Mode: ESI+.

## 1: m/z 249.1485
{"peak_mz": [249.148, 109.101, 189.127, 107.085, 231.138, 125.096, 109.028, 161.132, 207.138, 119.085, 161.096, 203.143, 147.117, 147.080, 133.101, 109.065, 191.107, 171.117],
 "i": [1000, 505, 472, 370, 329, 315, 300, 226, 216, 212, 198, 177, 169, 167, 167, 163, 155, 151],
 "annotation": ["C15H21O3+ precursor", "C8H13+", "C13H17O+", "C8H11+", "C15H19O2+", "C8H13O+", "C6H5O2+", "C12H17+", "C13H19O2+", "C9H11+", "C11H13O+", "C14H19O+", "C11H15+", "C10H11O+", "C10H13+", "C7H9O+", "C12H15O2+", "C13H15+"]}
ID: The ion is C15H21O3+. Retention 9.0 min.

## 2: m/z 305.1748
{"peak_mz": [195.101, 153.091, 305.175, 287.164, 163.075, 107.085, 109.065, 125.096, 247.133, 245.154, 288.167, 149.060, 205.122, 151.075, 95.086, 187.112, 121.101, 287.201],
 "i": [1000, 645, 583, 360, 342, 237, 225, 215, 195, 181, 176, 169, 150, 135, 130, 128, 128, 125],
 "annotation": ["C11H15O3+", "C9H13O2+", "C18H25O4+ precursor", "C18H23O3+", "C10H11O2+", "C8H11+", "C7H9O+", "C8H13O+", "C15H19O3+", "C16H21O2+", "", "C9H9O2+", "C13H17O2+", "C9H11O2+", "C7H11+", "C13H15O+", "C9H13+", ""]}
ID: The ion is C18H25O4+. Retention 9.2 min.

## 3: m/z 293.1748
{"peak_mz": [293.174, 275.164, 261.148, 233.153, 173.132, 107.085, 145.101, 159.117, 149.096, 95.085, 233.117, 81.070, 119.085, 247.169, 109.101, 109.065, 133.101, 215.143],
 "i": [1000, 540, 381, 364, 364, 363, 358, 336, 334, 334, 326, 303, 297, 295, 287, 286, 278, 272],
 "annotation": ["C17H25O4+ precursor", "C17H23O3+", "C16H21O3+", "C15H21O2+", "C13H17+", "C8H11+", "C11H13+", "C12H15+", "C10H13O+", "C7H11+", "C14H17O3+", "C6H9+", "C9H11+", "C16H23O2+", "C8H13+", "C7H9O+", "C10H13+", "C15H19O+"]}
ID: The ion is C17H25O4+. Retention 9.1 min.

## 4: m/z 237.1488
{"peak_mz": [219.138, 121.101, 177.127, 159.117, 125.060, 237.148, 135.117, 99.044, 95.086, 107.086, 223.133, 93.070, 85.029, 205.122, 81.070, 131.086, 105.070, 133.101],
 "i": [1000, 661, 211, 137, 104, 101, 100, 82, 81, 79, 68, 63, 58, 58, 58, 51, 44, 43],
 "annotation": ["C14H19O2+", "C9H13+", "C12H17O+", "C12H15+", "C7H9O2+", "C14H21O3+ precursor", "C10H15+", "C5H7O2+", "C7H11+", "C8H11+", "C13H19O3+", "C7H9+", "C4H5O2+", "C13H17O2+", "C6H9+", "C10H11+", "C8H9+", "C10H13+"]}
ID: Ion C14H21O3+, likely [M+H]+ of C14H20O3; structure open. Retention 8.9 min.

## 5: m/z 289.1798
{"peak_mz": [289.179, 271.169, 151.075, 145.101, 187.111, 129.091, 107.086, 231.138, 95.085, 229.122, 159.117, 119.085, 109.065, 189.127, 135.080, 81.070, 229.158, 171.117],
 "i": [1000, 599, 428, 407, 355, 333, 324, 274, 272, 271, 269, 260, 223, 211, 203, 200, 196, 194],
 "annotation": ["C18H25O3+ precursor", "C18H23O2+", "C9H11O2+", "C11H13+", "C13H15O+", "C7H13O2+", "C8H11+", "C15H19O2+", "C7H11+", "C15H17O2+", "C12H15+", "C9H11+", "C7H9O+", "C13H17O+", "C9H11O+", "C6H9+", "C16H21O+", "C13H15+"]}
ID: The ion is C18H25O3+. Retention 9.0 min.

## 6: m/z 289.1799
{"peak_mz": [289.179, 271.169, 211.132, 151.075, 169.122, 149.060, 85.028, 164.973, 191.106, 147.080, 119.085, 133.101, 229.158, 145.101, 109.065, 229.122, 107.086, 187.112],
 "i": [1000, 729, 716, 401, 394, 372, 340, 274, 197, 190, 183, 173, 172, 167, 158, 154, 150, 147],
 "annotation": ["C18H25O3+ precursor", "C18H23O2+", "C12H19O3+", "C9H11O2+", "C10H17O2+", "C9H9O2+", "C4H5O2+", "", "C12H15O2+", "C10H11O+", "C9H11+", "C10H13+", "C16H21O+", "C11H13+", "C7H9O+", "C15H17O2+", "C8H11+", "C13H15O+"]}
ID: The ion is C18H25O3+. Retention 9.1 min.

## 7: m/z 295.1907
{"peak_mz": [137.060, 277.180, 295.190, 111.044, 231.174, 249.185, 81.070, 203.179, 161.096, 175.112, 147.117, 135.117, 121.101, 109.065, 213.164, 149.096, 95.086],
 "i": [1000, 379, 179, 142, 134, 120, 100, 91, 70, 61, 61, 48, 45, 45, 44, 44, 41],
 "annotation": ["C8H9O2+", "C17H25O3+", "C17H27O4+ precursor", "C6H7O2+", "C16H23O+", "C16H25O2+", "C6H9+", "C15H23+", "C11H13O+", "C12H15O+", "C11H15+", "C10H15+", "C9H13+", "C7H9O+", "C16H21+", "C10H13O+", "C7H11+"]}
ID: The ion is C17H27O4+. Retention 8.9 min.

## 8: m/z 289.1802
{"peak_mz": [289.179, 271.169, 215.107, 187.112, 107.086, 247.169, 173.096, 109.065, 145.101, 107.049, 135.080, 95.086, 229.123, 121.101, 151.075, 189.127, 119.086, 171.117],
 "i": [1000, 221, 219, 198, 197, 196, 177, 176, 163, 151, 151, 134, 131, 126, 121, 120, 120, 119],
 "annotation": ["C18H25O3+ precursor", "C18H23O2+", "C14H15O2+", "C13H15O+", "C8H11+", "C16H23O2+", "C12H13O+", "C7H9O+", "C11H13+", "C7H7O+", "C9H11O+", "C7H11+", "C15H17O2+", "C9H13+", "C9H11O2+", "C13H17O+", "C9H11+", "C13H15+"]}
ID: The ion is C18H25O3+. Retention 8.9 min.

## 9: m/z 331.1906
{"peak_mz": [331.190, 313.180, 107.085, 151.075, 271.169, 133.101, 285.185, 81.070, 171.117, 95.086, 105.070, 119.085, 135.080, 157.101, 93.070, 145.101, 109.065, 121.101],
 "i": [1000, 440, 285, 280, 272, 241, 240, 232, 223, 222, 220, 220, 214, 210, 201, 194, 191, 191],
 "annotation": ["C20H27O4+ precursor", "C20H25O3+", "C8H11+", "C9H11O2+", "C18H23O2+", "C10H13+", "C19H25O2+", "C6H9+", "C13H15+", "C7H11+", "C8H9+", "C9H11+", "C9H11O+", "C12H13+", "C7H9+", "C11H13+", "C7H9O+", "C9H13+"]}
ID: The ion is C20H27O4+. Retention 9.2 min.

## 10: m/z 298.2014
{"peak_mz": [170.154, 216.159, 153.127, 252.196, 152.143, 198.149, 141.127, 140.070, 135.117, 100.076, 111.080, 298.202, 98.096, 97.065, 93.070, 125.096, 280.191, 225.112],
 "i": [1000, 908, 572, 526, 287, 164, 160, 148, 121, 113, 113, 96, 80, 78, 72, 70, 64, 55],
 "annotation": ["C10H20NO+", "C11H22NO3+", "C10H17O+", "C15H26NO2+", "C10H18N+", "C11H20NO2+", "C9H17O+", "C7H10NO2+", "C10H15+", "C5H10NO+", "C7H11O+", "C16H28NO4+ precursor", "C6H12N+", "C6H9O+", "C7H9+", "C8H13O+", "C16H26NO3+", "C12H17O4+"]}
ID: Ion C16H28NO4+, likely [M+H]+ of C16H27NO4; structure open. Likely class: Carboxylic acids and derivatives. Retention 9.1 min.

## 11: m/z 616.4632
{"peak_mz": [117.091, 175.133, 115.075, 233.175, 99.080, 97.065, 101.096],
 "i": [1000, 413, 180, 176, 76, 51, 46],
 "annotation": ["C6H13O2+", "C9H19O3+", "C6H11O2+", "C12H25O4+", "C6H11O+", "C6H9O+", "C6H13O+"]}
ID: [M+NH4]+ of C30H62O11: PPG (10), CC(O)COC(C)COC(C)COC(C)COC(C)COC(C)COC(C)COC(C)COC(C)COC(C)CO, or an isomer much like it. Likely class: Organooxygen compounds. Retention 9.1 min.
Ranked candidates for C30H62O11 [M+NH4]+: PPG (10), CC(O)COC(C)COC(C)COC(C)COC(C)COC(C)COC(C)COC(C)COC(C)COC(C)CO 0.47 | CC(O)COC(C)COC(C)COC(C)COC(C)COCC(C)OCC(C)OCC(C)OCC(C)OCC(C)O 0.10 | none of these 0.43

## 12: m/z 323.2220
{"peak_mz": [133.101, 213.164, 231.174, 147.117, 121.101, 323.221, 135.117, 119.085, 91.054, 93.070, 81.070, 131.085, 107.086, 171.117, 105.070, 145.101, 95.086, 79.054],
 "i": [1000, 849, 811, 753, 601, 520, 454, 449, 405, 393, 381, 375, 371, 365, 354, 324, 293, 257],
 "annotation": ["C10H13+", "C16H21+", "", "C11H15+", "C9H13+", "C19H31O4+ precursor", "C10H15+", "C9H11+", "C7H7+", "C7H9+", "C6H9+", "C10H11+", "C8H11+", "C13H15+", "C8H9+", "C11H13+", "C7H11+", "C6H7+"]}
ID: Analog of Dihydrotestosterone (CC12CCC3C(CCC4CC(=O)CCC43C)C1CCC2O); mass difference +31.9898, +O2. (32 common, 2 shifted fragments) So [M+H]+ of C19H30O4. Treat the relationship as a lead only. Retention 9.2 min.

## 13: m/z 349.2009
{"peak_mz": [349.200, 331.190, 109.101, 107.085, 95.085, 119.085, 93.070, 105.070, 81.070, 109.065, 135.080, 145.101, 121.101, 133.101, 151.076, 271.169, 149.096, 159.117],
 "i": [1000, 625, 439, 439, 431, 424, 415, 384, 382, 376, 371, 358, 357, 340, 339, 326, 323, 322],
 "annotation": ["C20H29O5+ precursor", "C20H27O4+", "C8H13+", "C8H11+", "C7H11+", "C9H11+", "C7H9+", "C8H9+", "C6H9+", "C7H9O+", "C9H11O+", "C11H13+", "C9H13+", "C10H13+", "C9H11O2+", "C18H23O2+", "C10H13O+", "C12H15+"]}
ID: Tentative composition C20H29O5+. Retention 9.0 min.

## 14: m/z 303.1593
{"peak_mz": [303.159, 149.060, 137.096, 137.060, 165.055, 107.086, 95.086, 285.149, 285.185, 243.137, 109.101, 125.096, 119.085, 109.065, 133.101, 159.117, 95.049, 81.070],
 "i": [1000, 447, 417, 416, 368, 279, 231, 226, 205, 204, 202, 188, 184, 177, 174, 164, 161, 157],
 "annotation": ["C18H23O4+ precursor", "C9H9O2+", "C9H13O+", "C8H9O2+", "C9H9O3+", "C8H11+", "C7H11+", "C18H21O3+", "", "C16H19O2+", "C8H13+", "C8H13O+", "C9H11+", "C7H9O+", "C10H13+", "C12H15+", "C6H7O+", "C6H9+"]}
ID: The ion is C18H23O4+. Retention 9.2 min.

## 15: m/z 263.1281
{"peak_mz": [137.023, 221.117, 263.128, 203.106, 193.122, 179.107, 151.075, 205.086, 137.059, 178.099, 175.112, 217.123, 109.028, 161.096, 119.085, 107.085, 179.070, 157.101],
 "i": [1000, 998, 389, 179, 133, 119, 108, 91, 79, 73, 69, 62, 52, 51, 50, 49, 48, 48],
 "annotation": ["C7H5O3+", "C13H17O3+", "C15H19O4+ precursor", "C13H15O2+", "C12H17O2+", "C11H15O2+", "C9H11O2+", "C12H13O3+", "C8H9O2+", "", "C12H15O+", "C14H17O2+", "C6H5O2+", "C11H13O+", "C9H11+", "C8H11+", "C10H11O3+", "C12H13+"]}
ID: The ion is C15H19O4+. Retention 8.9 min.

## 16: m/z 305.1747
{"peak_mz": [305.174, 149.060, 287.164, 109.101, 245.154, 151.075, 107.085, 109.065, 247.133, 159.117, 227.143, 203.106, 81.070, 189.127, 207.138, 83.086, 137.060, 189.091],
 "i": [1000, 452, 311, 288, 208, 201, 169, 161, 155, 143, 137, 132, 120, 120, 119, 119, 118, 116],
 "annotation": ["C18H25O4+ precursor", "C9H9O2+", "C18H23O3+", "C8H13+", "C16H21O2+", "C9H11O2+", "C8H11+", "C7H9O+", "C15H19O3+", "C12H15+", "C16H19O+", "C13H15O2+", "C6H9+", "C13H17O+", "C13H19O2+", "C6H11+", "C8H9O2+", "C12H13O2+"]}
ID: The ion is C18H25O4+. Retention 9.0 min.

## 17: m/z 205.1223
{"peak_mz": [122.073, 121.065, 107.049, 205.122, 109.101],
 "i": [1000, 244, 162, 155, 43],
 "annotation": ["C8H10O+•", "C8H9O+", "C7H7O+", "C13H17O2+ precursor", "C8H13+"]}
ID: The ion is C13H17O2+. Retention 9.0 min.

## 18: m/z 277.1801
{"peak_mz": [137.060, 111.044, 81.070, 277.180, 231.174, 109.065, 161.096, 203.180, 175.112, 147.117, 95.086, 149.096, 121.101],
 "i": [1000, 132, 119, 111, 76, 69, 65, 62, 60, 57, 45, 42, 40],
 "annotation": ["C8H9O2+", "C6H7O2+", "C6H9+", "C17H25O3+ precursor", "C16H23O+", "C7H9O+", "C11H13O+", "C15H23+", "C12H15O+", "C11H15+", "C7H11+", "C10H13O+", "C9H13+"]}
ID: The ion is C17H25O3+. Retention 8.9 min.

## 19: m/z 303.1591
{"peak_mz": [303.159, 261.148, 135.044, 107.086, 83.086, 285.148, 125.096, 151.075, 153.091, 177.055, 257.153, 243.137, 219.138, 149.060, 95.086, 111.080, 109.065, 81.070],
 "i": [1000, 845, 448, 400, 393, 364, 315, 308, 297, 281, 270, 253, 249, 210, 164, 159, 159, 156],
 "annotation": ["C18H23O4+ precursor", "C16H21O3+", "C8H7O2+", "C8H11+", "C6H11+", "C18H21O3+", "C8H13O+", "C9H11O2+", "C9H13O2+", "C10H9O3+", "C17H21O2+", "C16H19O2+", "C14H19O2+", "C9H9O2+", "C7H11+", "C7H11O+", "C7H9O+", "C6H9+"]}
ID: The ion is C18H23O4+. Retention 9.1 min.

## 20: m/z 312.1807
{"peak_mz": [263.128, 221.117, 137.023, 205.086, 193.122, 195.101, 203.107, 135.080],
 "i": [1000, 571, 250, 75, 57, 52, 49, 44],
 "annotation": ["C15H19O4+", "C13H17O3+", "C7H5O3+", "", "C12H17O2+", "C11H15O3+", "C13H15O2+", "C9H11O+"]}
ID: The ion is C16H26NO5+. Retention 9.0 min.

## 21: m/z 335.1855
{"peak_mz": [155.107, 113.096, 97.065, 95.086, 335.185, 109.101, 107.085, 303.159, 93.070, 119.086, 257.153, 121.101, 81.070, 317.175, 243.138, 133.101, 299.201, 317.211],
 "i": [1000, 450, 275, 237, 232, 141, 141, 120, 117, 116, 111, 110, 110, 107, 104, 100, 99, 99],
 "annotation": ["C9H15O2+", "C7H13O+", "C6H9O+", "C7H11+", "C19H27O5+ precursor", "C8H13+", "C8H11+", "C18H23O4+", "C7H9+", "C9H11+", "C17H21O2+", "C9H13+", "C6H9+", "C19H25O4+", "C16H19O2+", "C10H13+", "", ""]}
ID: The ion is C19H27O5+. Retention 9.1 min.

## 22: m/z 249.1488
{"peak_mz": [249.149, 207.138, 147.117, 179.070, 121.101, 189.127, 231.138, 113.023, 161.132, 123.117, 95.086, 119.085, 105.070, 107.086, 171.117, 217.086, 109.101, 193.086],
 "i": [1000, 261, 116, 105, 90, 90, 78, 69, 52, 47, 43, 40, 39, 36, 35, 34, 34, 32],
 "annotation": ["C15H21O3+ precursor", "C13H19O2+", "C11H15+", "C10H11O3+", "C9H13+", "C13H17O+", "C15H19O2+", "C5H5O3+", "C12H17+", "C9H15+", "C7H11+", "C9H11+", "C8H9+", "C8H11+", "C13H15+", "", "C8H13+", "C11H13O3+"]}
ID: The ion is C15H21O3+. Retention 8.9 min.

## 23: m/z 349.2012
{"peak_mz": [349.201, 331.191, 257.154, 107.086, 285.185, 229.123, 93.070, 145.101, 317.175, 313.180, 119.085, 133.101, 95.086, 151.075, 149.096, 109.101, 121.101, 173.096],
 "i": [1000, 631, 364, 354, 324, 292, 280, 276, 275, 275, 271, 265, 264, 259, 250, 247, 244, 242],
 "annotation": ["C20H29O5+ precursor", "C20H27O4+", "C17H21O2+", "C8H11+", "C19H25O2+", "C15H17O2+", "C7H9+", "C11H13+", "C19H25O4+", "C20H25O3+", "C9H11+", "C10H13+", "C7H11+", "C9H11O2+", "C10H13O+", "C8H13+", "C9H13+", "C12H13O+"]}
ID: The ion is C20H29O5+. Retention 8.9 min.

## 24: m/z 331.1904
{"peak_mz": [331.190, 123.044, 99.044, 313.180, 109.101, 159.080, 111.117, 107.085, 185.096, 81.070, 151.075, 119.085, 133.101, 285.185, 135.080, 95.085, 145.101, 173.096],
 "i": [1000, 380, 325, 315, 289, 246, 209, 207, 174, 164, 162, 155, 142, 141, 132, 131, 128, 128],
 "annotation": ["C20H27O4+ precursor", "C7H7O2+", "C5H7O2+", "C20H25O3+", "C8H13+", "C11H11O+", "C8H15+", "C8H11+", "C13H13O+", "C6H9+", "C9H11O2+", "C9H11+", "C10H13+", "C19H25O2+", "C9H11O+", "C7H11+", "C11H13+", "C12H13O+"]}
ID: The ion is C20H27O4+. Retention 9.0 min.

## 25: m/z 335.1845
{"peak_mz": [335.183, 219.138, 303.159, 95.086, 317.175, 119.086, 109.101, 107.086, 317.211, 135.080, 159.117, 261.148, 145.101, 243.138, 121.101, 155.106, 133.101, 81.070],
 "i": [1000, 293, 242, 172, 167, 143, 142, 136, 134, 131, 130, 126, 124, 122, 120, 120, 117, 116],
 "annotation": ["C19H27O5+ precursor", "C14H19O2+", "C18H23O4+", "C7H11+", "C19H25O4+", "C9H11+", "C8H13+", "C8H11+", "", "C9H11O+", "C12H15+", "C16H21O3+", "C11H13+", "C16H19O2+", "C9H13+", "C9H15O2+", "C10H13+", "C6H9+"]}
ID: The ion is C19H27O5+. Another ion of the same compound would help confirm this. Retention 8.9 min.

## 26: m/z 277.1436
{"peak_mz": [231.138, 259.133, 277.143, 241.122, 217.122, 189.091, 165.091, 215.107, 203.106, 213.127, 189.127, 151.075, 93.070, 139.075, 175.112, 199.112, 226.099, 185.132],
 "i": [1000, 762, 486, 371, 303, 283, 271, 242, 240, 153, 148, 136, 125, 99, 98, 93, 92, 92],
 "annotation": ["C15H19O2+", "C16H19O3+", "C16H21O4+ precursor", "C16H17O2+", "C14H17O2+", "C12H13O2+", "C10H13O2+", "C14H15O2+", "C13H15O2+", "C15H17O+", "C13H17O+", "C9H11O2+", "C7H9+", "C8H11O2+", "C12H15O+", "C14H15O+", "", "C14H17+"]}
ID: Ion C16H21O4+, likely [M+H]+ of C16H20O4; structure open. Retention 9.1 min.
Ranked candidates: CC1=C(C)C(=O)C(CCC2(C)CCC(=O)O2)=C(C)C1=O as [M+H]+ 0.21 | CC(=CCC1=C(C)C(=O)C(C)=C(C)C1=O)CCC(=O)O as [M+H]+ 0.16 | Tocopheronic acid, CC1=C(C)C(=O)C(CCC(C)(O)CCC(=O)O)=C(C)C1=O as [M+H-H2O]+ 0.07 | none of these 0.56

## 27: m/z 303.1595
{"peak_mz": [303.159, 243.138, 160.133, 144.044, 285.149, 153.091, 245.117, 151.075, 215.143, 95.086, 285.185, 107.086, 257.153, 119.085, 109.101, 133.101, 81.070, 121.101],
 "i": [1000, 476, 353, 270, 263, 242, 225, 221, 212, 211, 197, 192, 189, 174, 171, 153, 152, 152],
 "annotation": ["C18H23O4+ precursor", "C16H19O2+", "", "", "C18H21O3+", "C9H13O2+", "C15H17O3+", "C9H11O2+", "C15H19O+", "C7H11+", "", "C8H11+", "C17H21O2+", "C9H11+", "C8H13+", "C10H13+", "C6H9+", "C9H13+"]}
ID: The ion is C18H23O4+. Retention 8.9 min.

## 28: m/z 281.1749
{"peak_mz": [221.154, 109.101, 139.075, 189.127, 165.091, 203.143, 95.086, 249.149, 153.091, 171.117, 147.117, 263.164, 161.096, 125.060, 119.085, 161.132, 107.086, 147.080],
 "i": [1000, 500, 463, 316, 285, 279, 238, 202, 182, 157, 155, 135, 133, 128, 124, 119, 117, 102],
 "annotation": ["C14H21O2+", "C8H13+", "C8H11O2+", "C13H17O+", "C10H13O2+", "C14H19O+", "C7H11+", "C15H21O3+", "C9H13O2+", "C13H15+", "C11H15+", "C16H23O3+", "C11H13O+", "C7H9O2+", "C9H11+", "C12H17+", "C8H11+", "C10H11O+"]}
ID: Ion C16H25O4+, likely [M+H]+ of C16H24O4; structure open. Retention 9.1 min.

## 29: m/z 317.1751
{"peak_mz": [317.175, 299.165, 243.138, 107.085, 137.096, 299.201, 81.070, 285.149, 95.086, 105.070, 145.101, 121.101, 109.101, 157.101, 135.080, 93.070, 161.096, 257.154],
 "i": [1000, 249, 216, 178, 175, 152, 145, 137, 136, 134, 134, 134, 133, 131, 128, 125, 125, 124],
 "annotation": ["C19H25O4+ precursor", "C19H23O3+", "C16H19O2+", "C8H11+", "C9H13O+", "", "C6H9+", "C18H21O3+", "C7H11+", "C8H9+", "C11H13+", "C9H13+", "C8H13+", "C12H13+", "C9H11O+", "C7H9+", "C11H13O+", "C17H21O2+"]}
ID: The ion is C19H25O4+. Retention 8.9 min.

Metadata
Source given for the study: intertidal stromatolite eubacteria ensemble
MS platform: Q Exactive
This injection: method: C18 reverse phase, positive ESI, Q Exactive; site: S9; setting: marine water; material: pool water (dissolved organic matter)
Title: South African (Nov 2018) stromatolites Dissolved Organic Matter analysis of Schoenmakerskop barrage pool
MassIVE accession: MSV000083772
